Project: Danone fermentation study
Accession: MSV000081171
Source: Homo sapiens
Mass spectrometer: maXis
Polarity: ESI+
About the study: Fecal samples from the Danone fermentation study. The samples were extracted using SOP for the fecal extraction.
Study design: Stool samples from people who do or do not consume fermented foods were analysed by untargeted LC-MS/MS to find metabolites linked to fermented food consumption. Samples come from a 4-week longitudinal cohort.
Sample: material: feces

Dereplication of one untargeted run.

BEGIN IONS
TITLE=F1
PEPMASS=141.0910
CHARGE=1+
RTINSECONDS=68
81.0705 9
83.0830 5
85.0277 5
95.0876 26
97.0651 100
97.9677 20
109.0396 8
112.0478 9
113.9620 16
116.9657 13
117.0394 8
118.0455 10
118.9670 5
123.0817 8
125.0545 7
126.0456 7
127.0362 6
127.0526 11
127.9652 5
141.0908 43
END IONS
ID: Composition C8H13O2+; not identified further.
Annotated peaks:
- 81.0705 C6H9+
- 85.0277 C4H5O2+
- 97.0651 C6H9O+
- 141.0908 C8H13O2+ precursor

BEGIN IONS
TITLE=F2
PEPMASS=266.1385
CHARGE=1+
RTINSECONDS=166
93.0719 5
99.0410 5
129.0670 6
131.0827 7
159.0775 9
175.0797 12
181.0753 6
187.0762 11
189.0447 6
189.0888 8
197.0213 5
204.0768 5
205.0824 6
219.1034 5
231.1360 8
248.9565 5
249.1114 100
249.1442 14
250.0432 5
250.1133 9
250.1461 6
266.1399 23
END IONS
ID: Composition C14H20NO4+; not identified further.
Annotated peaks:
- 249.1114 C14H17O4+
- 266.1399 C14H20NO4+ precursor

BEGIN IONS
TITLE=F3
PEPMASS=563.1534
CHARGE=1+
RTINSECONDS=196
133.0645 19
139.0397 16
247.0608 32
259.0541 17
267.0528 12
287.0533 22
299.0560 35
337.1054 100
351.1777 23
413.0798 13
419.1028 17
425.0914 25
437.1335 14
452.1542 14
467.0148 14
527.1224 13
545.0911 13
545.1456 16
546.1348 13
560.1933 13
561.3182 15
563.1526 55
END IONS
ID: Level 4: C21H20F2N10O7 | [M+H]+.
Annotated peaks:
- 133.0645 C9H9O+
- 139.0397 C4H8FO4+
- 351.1777 C16H19N10+
- 425.0914 C18H11F2N8O3+
- 545.1456 C21H19F2N10O6+
- 563.1526 C21H21F2N10O7+ precursor

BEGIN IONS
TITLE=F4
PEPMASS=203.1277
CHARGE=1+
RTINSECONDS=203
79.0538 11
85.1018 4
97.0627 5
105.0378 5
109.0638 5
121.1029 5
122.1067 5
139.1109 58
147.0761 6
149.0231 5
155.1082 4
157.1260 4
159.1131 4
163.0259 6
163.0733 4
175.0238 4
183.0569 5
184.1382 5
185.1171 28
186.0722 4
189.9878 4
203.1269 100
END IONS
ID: Ion C10H19O4+, likely [M+H]+ of C10H18O4; structure open.
Annotated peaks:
- 79.0538 C6H7+
- 85.1018 C6H13+
- 109.0638 C7H9O+
- 139.1109 C9H15O+
- 185.1171 C10H17O3+
- 203.1269 C10H19O4+ precursor

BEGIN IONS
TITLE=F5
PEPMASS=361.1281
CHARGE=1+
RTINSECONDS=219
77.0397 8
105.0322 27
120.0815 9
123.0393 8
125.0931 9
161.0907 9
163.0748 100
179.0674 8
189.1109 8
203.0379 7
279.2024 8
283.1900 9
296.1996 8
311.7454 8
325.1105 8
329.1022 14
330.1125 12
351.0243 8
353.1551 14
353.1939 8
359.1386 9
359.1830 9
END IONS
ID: Composition C19H21O7+; not identified further.
Annotated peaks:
- 163.0748 C10H11O2+
- 329.1022 C18H17O6+
